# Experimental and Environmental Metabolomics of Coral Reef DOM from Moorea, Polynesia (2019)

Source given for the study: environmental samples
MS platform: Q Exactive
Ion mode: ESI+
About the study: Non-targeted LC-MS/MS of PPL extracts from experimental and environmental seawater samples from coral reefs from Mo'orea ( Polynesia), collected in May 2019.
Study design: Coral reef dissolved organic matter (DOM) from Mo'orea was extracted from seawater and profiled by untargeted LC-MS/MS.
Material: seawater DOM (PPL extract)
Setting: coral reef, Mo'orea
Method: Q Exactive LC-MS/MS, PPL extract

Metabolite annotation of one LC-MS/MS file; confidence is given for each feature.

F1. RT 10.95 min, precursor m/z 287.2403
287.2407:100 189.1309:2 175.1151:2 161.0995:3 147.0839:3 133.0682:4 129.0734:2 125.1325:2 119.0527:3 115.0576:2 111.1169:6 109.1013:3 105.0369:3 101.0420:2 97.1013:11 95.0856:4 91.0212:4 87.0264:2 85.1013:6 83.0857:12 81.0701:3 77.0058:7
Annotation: Likely formula C17H34OS ([M+H]+, ion C17H35OS+). Estimated probability 0.95.
Peak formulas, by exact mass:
  m/z 77.0058 C2H5OS+
  m/z 81.0701 C6H9+
  m/z 83.0857 C6H11+
  m/z 85.1013 C6H13+
  m/z 87.0264 C4H7S+
  m/z 91.0212 C3H7OS+ loss of C14H28
  m/z 95.0856 C7H11+ loss of C10H24OS
  m/z 97.1013 C7H13+ loss of C10H22OS
  m/z 101.0420 C5H9S+ loss of C12H26O
  m/z 105.0369 C4H9OS+ loss of C13H26
  m/z 109.1013 C8H13+ loss of C9H22OS
  m/z 111.1169 C8H15+ loss of C9H20OS
  m/z 115.0576 C6H11S+ loss of C11H24O
  m/z 119.0527 C5H11OS+ loss of C12H24
  m/z 125.1325 C9H17+ loss of C8H18OS
  m/z 129.0734 C7H13S+ loss of C10H22O
  m/z 133.0682 C6H13OS+ loss of C11H22
  m/z 147.0839 C7H15OS+ loss of C10H20
  m/z 161.0995 C8H17OS+ loss of C9H18
  m/z 175.1151 C9H19OS+ loss of C8H16
  m/z 189.1309 C10H21OS+ loss of C7H14
  m/z 287.2407 C17H35OS+ precursor

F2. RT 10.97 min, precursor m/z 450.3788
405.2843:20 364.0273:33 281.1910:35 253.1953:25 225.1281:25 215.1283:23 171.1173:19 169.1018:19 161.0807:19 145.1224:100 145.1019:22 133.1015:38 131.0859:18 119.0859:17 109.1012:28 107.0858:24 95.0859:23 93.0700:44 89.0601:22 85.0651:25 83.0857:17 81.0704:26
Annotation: The ion is C24H52NO6+. Another ion of the same compound would help confirm this. Estimated probability 0.90.
Peak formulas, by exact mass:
  m/z 81.0704 C6H9+
  m/z 83.0857 C6H11+
  m/z 85.0651 C5H9O+
  m/z 93.0700 C7H9+
  m/z 95.0859 C7H11+
  m/z 107.0858 C8H11+
  m/z 109.1012 C8H13+
  m/z 119.0859 C9H11+
  m/z 131.0859 C10H11+
  m/z 133.1015 C10H13+
  m/z 145.1019 C11H13+
  m/z 145.1224 C8H17O2+
  m/z 161.0807 C7H13O4+
  m/z 169.1018 C13H13+
  m/z 171.1173 C13H15+
  m/z 215.1283 C11H19O4+

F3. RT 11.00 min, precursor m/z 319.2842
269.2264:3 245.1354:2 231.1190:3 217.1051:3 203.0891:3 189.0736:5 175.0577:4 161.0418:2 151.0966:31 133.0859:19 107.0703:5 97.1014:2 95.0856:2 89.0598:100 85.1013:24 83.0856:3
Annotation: [M+H]+ of C18H38O4. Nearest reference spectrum Triethylene Glycol Monododecyl Ether, C(CCCCC)CCCCCCOCCOCCOCCO; the fit is partial, so an isomer is as likely. Chain isomers are possible.
Peak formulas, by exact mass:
  m/z 85.1013 C6H13+
  m/z 97.1014 C7H13+
  m/z 107.0703 C4H11O3+
  m/z 151.0966 C6H15O4+ loss of C12H24

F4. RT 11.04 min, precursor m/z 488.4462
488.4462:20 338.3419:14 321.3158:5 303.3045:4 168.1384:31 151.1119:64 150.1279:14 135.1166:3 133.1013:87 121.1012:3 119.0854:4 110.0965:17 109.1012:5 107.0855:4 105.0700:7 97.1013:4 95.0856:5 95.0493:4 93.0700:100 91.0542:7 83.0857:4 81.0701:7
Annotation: The ion is C32H58NO2+. Estimated probability 0.93.
Peak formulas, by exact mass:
  m/z 81.0701 C6H9+
  m/z 83.0857 C6H11+
  m/z 91.0542 C7H7+
  m/z 93.0700 C7H9+
  m/z 95.0856 C7H11+
  m/z 97.1013 C7H13+
  m/z 105.0700 C8H9+
  m/z 109.1012 C8H13+
  m/z 110.0965 C7H12N+
  m/z 119.0854 C9H11+
  m/z 133.1013 C10H13+
  m/z 150.1279 C10H16N+
  m/z 151.1119 C10H15O+
  m/z 168.1384 C10H18NO+
  m/z 303.3045 C22H39+ loss of C10H19NO2
  m/z 321.3158 C22H41O+ loss of C10H17NO
  m/z 338.3419 C22H44NO+ loss of C10H14O
  m/z 488.4462 C32H58NO2+ precursor

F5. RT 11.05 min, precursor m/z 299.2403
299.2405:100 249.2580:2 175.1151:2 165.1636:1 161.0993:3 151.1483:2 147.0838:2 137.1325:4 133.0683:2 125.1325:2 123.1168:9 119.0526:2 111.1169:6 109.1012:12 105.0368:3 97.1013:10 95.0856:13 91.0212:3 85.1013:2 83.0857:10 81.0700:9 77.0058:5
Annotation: Likely formula C18H34OS ([M+H]+, ion C18H35OS+). Estimated probability 0.91.
Peak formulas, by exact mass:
  m/z 77.0058 C2H5OS+
  m/z 81.0700 C6H9+
  m/z 83.0857 C6H11+
  m/z 85.1013 C6H13+
  m/z 91.0212 C3H7OS+
  m/z 95.0856 C7H11+
  m/z 97.1013 C7H13+
  m/z 105.0368 C4H9OS+ loss of C14H26
  m/z 109.1012 C8H13+ loss of C10H22OS
  m/z 111.1169 C8H15+ loss of C10H20OS
  m/z 119.0526 C5H11OS+ loss of C13H24
  m/z 123.1168 C9H15+ loss of C9H20OS
  m/z 125.1325 C9H17+ loss of C9H18OS
  m/z 133.0683 C6H13OS+ loss of C12H22
  m/z 137.1325 C10H17+ loss of C8H18OS
  m/z 147.0838 C7H15OS+ loss of C11H20
  m/z 151.1483 C11H19+ loss of C7H16OS
  m/z 161.0993 C8H17OS+ loss of C10H18
  m/z 165.1636 C12H21+ loss of C6H14OS
  m/z 175.1151 C9H19OS+ loss of C9H16
  m/z 249.2580 C18H33+ loss of H2OS
  m/z 299.2405 C18H35OS+ precursor

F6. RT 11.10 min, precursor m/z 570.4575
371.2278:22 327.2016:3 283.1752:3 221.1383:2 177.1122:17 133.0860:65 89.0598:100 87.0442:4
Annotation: Likely formula C29H60O9 ([M+NH4]+, ion C29H64NO9+). Likely class: Organooxygen compounds. Estimated probability 0.96.
Peak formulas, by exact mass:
  m/z 87.0442 C4H7O2+
  m/z 89.0598 C4H9O2+
  m/z 133.0860 C6H13O3+
  m/z 177.1122 C8H17O4+
  m/z 371.2278 C16H35O9+ loss of C13H29N
Candidates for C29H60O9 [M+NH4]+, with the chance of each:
  CCCCCCCCCCCC(C)OCCOCCOCCOCCOCCOCCOCCOCCO (26%)
  CCCCCCCCCCCCCOCCOCCOCCOCCOCCOCCOCCOCCO (14%)
  CCCCCCCCCCC(CC)OCCOCCOCCOCCOCCOCCOCCOCCO (in silico) (4%)
  CCCCCCC(CCCCCC)OCCOCCOCCOCCOCCOCCOCCOCCO (in silico) (3%)
  none of these (53%)

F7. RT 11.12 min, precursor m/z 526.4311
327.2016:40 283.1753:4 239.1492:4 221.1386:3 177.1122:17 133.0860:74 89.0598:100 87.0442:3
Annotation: Likely formula C27H56O8 ([M+NH4]+, ion C27H60NO8+). Likely class: Organooxygen compounds. Estimated probability 0.99.
Peak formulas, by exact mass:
  m/z 239.1492 C10H23O6+
  m/z 283.1753 C12H27O7+
  m/z 327.2016 C14H31O8+ loss of C13H29N
Candidates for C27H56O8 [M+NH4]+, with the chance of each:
  CCCCCCCCCCCCCOCCOCCOCCOCCOCCOCCOCCO (19%)
  CCCCCCCCCCCC(C)OCCOCCOCCOCCOCCOCCOCCO (in silico) (10%)
  none of these (71%)

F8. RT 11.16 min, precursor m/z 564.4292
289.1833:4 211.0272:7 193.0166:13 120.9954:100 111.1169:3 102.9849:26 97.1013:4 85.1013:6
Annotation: The ion is C30H62NO6S+. Estimated probability 0.92.
Peak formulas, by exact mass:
  m/z 85.1013 C6H13+
  m/z 97.1013 C7H13+
  m/z 102.9849 C3H3O2S+
  m/z 120.9954 C3H5O3S+
  m/z 193.0166 C6H9O5S+
  m/z 211.0272 C6H11O6S+
  m/z 289.1833 C15H29O3S+

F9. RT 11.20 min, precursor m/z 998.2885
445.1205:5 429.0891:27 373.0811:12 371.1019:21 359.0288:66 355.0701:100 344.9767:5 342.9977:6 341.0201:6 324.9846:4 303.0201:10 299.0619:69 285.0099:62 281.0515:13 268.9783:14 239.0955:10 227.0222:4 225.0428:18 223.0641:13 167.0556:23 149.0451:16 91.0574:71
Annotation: Unassigned.

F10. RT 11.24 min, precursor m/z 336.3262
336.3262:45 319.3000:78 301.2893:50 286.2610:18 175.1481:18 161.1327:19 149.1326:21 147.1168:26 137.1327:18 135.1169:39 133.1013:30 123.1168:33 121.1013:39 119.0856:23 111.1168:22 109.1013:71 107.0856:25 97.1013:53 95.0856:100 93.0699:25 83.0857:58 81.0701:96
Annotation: The ion is C22H42NO+. Estimated probability 0.99.
Peak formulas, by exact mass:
  m/z 81.0701 C6H9+
  m/z 83.0857 C6H11+
  m/z 93.0699 C7H9+
  m/z 95.0856 C7H11+
  m/z 97.1013 C7H13+
  m/z 107.0856 C8H11+
  m/z 109.1013 C8H13+
  m/z 111.1168 C8H15+
  m/z 119.0856 C9H11+
  m/z 121.1013 C9H13+
  m/z 123.1168 C9H15+
  m/z 133.1013 C10H13+
  m/z 135.1169 C10H15+
  m/z 137.1327 C10H17+ loss of C12H25NO
  m/z 147.1168 C11H15+ loss of C11H27NO
  m/z 149.1326 C11H17+ loss of C11H25NO
  m/z 161.1327 C12H17+ loss of C10H25NO
  m/z 175.1481 C13H19+ loss of C9H23NO
  m/z 301.2893 C22H37+ loss of H2O + NH3
  m/z 319.3000 C22H39O+ loss of NH3
  m/z 336.3262 C22H42NO+ precursor

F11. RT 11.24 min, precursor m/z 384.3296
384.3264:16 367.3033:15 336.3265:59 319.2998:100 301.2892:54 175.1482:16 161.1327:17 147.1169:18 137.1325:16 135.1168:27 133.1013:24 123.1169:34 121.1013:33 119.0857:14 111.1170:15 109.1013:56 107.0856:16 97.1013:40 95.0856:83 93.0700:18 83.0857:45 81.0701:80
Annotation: Likely formula C23H45NOS ([M+H]+, ion C23H46NOS+). Estimated probability 0.85.
Peak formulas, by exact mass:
  m/z 81.0701 C6H9+
  m/z 83.0857 C6H11+
  m/z 93.0700 C7H9+
  m/z 95.0856 C7H11+
  m/z 97.1013 C7H13+
  m/z 107.0856 C8H11+
  m/z 109.1013 C8H13+
  m/z 111.1170 C8H15+
  m/z 119.0857 C9H11+
  m/z 121.1013 C9H13+
  m/z 123.1169 C9H15+
  m/z 133.1013 C10H13+
  m/z 135.1168 C10H15+
  m/z 137.1325 C10H17+
  m/z 147.1169 C11H15+
  m/z 161.1327 C12H17+
  m/z 175.1482 C13H19+
  m/z 301.2892 C22H37+ loss of CH9NOS
  m/z 319.2998 C22H39O+ loss of CH7NS
  m/z 336.3265 C22H42NO+ loss of CH4S
  m/z 367.3033 C23H43OS+ loss of NH3
  m/z 384.3264 C23H46NOS+ precursor

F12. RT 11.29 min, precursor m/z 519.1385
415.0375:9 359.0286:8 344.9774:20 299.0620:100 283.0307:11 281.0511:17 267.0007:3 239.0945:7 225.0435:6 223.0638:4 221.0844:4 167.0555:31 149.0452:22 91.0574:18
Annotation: Unassigned.

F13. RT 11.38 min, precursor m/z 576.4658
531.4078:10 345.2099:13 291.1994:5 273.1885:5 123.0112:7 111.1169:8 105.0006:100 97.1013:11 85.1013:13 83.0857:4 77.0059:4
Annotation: The ion is C32H66NO5S+. Likely class: Carboxylic acids and derivatives. Estimated probability 0.96.
Peak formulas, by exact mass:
  m/z 77.0059 C2H5OS+
  m/z 83.0857 C6H11+
  m/z 85.1013 C6H13+
  m/z 97.1013 C7H13+
  m/z 105.0006 C3H5O2S+
  m/z 111.1169 C8H15+
  m/z 123.0112 C3H7O3S+
  m/z 273.1885 C15H29O2S+
  m/z 291.1994 C15H31O3S+
  m/z 531.4078 C30H59O5S+ loss of C2H7N

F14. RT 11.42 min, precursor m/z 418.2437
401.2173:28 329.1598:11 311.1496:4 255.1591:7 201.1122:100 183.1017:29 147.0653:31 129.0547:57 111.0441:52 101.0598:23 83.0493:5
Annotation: Level 3: C20H32O8 | [M+NH4]+ | (AA-BD)2 cylic or isomer | O=C1CCCCC(=O)OCCCCOC(=O)CCCCC(=O)OCCCCO1.
Peak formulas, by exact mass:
  m/z 83.0493 C5H7O+
  m/z 101.0598 C5H9O2+
  m/z 111.0441 C6H7O2+
  m/z 129.0547 C6H9O3+
  m/z 147.0653 C6H11O4+
  m/z 183.1017 C10H15O3+
  m/z 201.1122 C10H17O4+
  m/z 255.1591 C14H23O4+ loss of C6H13NO4
  m/z 401.2173 C20H33O8+ loss of NH3

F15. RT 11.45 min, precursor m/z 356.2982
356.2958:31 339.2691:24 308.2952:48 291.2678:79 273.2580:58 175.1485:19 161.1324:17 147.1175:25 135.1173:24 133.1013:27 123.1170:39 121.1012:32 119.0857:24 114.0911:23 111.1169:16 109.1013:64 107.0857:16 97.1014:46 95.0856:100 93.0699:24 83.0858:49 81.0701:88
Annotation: Best formula C21H41NOS as [M+H]+; not identified further.
Peak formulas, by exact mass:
  m/z 81.0701 C6H9+
  m/z 83.0858 C6H11+
  m/z 93.0699 C7H9+
  m/z 95.0856 C7H11+
  m/z 97.1014 C7H13+
  m/z 107.0857 C8H11+
  m/z 109.1013 C8H13+
  m/z 111.1169 C8H15+
  m/z 114.0911 C6H12NO+
  m/z 119.0857 C9H11+
  m/z 121.1012 C9H13+
  m/z 123.1170 C9H15+
  m/z 133.1013 C10H13+
  m/z 135.1173 C10H15+
  m/z 147.1175 C11H15+
  m/z 161.1324 C12H17+ loss of C9H25NOS
  m/z 175.1485 C13H19+ loss of C8H23NOS
  m/z 273.2580 C20H33+ loss of CH9NOS
  m/z 291.2678 C20H35O+ loss of CH7NS
  m/z 308.2952 C20H38NO+ loss of CH4S
  m/z 356.2958 C21H42NOS+ precursor

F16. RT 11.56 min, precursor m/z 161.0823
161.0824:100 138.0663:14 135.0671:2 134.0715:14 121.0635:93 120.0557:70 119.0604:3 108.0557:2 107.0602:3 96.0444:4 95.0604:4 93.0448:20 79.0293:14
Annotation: The ion is C8H9N4+. Estimated probability 1.00.
Peak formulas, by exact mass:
  m/z 79.0293 C4H3N2+ loss of C4H6N2
  m/z 93.0448 C5H5N2+ loss of C3H4N2
  m/z 120.0557 C6H6N3+ loss of C2H3N
  m/z 121.0635 C6H7N3+•
  m/z 134.0715 C7H8N3+ loss of HCN
  m/z 161.0824 C8H9N4+ precursor

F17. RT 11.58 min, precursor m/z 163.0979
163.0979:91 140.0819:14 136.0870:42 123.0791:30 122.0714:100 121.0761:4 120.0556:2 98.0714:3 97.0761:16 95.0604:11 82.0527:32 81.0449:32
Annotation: The ion is C8H11N4+. Estimated probability 1.00.
Peak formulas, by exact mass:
  m/z 81.0449 C4H5N2+ loss of C4H6N2
  m/z 95.0604 C5H7N2+ loss of C3H4N2
  m/z 97.0761 C5H9N2+ loss of C3H2N2
  m/z 121.0761 C7H9N2+ loss of CH2N2
  m/z 122.0714 C6H8N3+ loss of C2H3N
  m/z 123.0791 C6H9N3+•
  m/z 136.0870 C7H10N3+ loss of HCN
  m/z 163.0979 C8H11N4+ precursor

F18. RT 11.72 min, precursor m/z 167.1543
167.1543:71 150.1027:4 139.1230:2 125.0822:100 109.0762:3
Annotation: No annotation.

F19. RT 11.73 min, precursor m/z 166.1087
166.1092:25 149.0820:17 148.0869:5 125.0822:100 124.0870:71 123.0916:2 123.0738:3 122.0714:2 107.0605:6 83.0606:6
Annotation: The ion is C7H12N5+. Estimated probability 1.00.
Peak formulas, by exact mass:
  m/z 83.0606 C4H7N2+ loss of C3H5N3
  m/z 107.0605 C6H7N2+ loss of CH5N3
  m/z 124.0870 C6H10N3+ loss of CH2N2
  m/z 125.0822 C5H9N4+ loss of C2H3N
  m/z 149.0820 C7H9N4+ loss of NH3
  m/z 166.1092 C7H12N5+ precursor

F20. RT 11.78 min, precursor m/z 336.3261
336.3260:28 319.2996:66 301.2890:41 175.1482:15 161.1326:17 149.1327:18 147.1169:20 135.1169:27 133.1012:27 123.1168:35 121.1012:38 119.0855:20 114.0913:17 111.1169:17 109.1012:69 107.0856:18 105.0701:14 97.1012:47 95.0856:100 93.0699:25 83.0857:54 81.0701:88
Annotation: Likely formula C22H41NO ([M+H]+, ion C22H42NO+). Estimated probability 0.95.
Peak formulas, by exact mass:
  m/z 81.0701 C6H9+
  m/z 83.0857 C6H11+
  m/z 93.0699 C7H9+
  m/z 95.0856 C7H11+
  m/z 97.1012 C7H13+
  m/z 105.0701 C8H9+
  m/z 107.0856 C8H11+
  m/z 109.1012 C8H13+
  m/z 111.1169 C8H15+
  m/z 114.0913 C6H12NO+
  m/z 119.0855 C9H11+
  m/z 121.1012 C9H13+
  m/z 123.1168 C9H15+
  m/z 133.1012 C10H13+
  m/z 135.1169 C10H15+
  m/z 147.1169 C11H15+ loss of C11H27NO
  m/z 149.1327 C11H17+ loss of C11H25NO
  m/z 161.1326 C12H17+ loss of C10H25NO
  m/z 175.1482 C13H19+ loss of C9H23NO
  m/z 301.2890 C22H37+ loss of H2O + NH3
  m/z 319.2996 C22H39O+ loss of NH3
  m/z 336.3260 C22H42NO+ precursor

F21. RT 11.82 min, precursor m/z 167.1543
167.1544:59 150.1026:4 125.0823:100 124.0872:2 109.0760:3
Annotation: Unassigned.

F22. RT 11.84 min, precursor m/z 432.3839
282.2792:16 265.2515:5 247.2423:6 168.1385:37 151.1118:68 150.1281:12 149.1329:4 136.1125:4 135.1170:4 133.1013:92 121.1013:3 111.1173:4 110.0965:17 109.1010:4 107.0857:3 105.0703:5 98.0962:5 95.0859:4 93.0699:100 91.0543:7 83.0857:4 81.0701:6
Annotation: Likely formula C28H49NO2 ([M+H]+, ion C28H50NO2+). Estimated probability 0.76.
Peak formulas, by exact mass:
  m/z 81.0701 C6H9+
  m/z 83.0857 C6H11+
  m/z 91.0543 C7H7+
  m/z 93.0699 C7H9+
  m/z 98.0962 C6H12N+
  m/z 105.0703 C8H9+
  m/z 109.1010 C8H13+
  m/z 110.0965 C7H12N+
  m/z 111.1173 C8H15+
  m/z 133.1013 C10H13+
  m/z 136.1125 C9H14N+
  m/z 149.1329 C11H17+
  m/z 150.1281 C10H16N+
  m/z 151.1118 C10H15O+
  m/z 168.1385 C10H18NO+
  m/z 247.2423 C18H31+ loss of C10H19NO2
  m/z 282.2792 C18H36NO+ loss of C10H14O

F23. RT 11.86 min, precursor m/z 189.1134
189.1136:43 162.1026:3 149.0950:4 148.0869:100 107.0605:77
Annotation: The ion is C10H13N4+. Estimated probability 0.99.
Peak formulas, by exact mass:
  m/z 107.0605 C6H7N2+ loss of C4H6N2
  m/z 148.0869 C8H10N3+ loss of C2H3N
  m/z 189.1136 C10H13N4+ precursor

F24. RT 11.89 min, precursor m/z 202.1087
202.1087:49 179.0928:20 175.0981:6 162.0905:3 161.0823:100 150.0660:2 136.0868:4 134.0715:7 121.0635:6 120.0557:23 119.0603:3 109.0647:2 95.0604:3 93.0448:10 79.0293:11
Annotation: The ion is C10H12N5+. Estimated probability 0.99.
Peak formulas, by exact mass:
  m/z 79.0293 C4H3N2+ loss of C6H9N3
  m/z 93.0448 C5H5N2+ loss of C5H7N3
  m/z 120.0557 C6H6N3+ loss of C4H6N2
  m/z 134.0715 C7H8N3+ loss of C3H4N2
  m/z 161.0823 C8H9N4+ loss of C2H3N
  m/z 175.0981 C9H11N4+ loss of HCN
  m/z 202.1087 C10H12N5+ precursor

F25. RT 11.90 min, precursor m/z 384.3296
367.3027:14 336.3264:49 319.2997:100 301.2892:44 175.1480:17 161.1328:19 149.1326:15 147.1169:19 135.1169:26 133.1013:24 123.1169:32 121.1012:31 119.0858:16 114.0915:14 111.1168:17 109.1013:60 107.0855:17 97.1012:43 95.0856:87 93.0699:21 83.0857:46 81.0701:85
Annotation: Likely formula C23H45NOS ([M+H]+, ion C23H46NOS+). Estimated probability 0.85.
Peak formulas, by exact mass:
  m/z 81.0701 C6H9+
  m/z 83.0857 C6H11+
  m/z 93.0699 C7H9+
  m/z 95.0856 C7H11+
  m/z 97.1012 C7H13+
  m/z 107.0855 C8H11+
  m/z 109.1013 C8H13+
  m/z 111.1168 C8H15+
  m/z 114.0915 C6H12NO+
  m/z 119.0858 C9H11+
  m/z 121.1012 C9H13+
  m/z 123.1169 C9H15+
  m/z 133.1013 C10H13+
  m/z 135.1169 C10H15+
  m/z 147.1169 C11H15+
  m/z 149.1326 C11H17+
  m/z 161.1328 C12H17+
  m/z 175.1480 C13H19+
  m/z 301.2892 C22H37+ loss of CH9NOS
  m/z 319.2997 C22H39O+ loss of CH7NS
  m/z 336.3264 C22H42NO+ loss of CH4S
  m/z 367.3027 C23H43OS+ loss of NH3
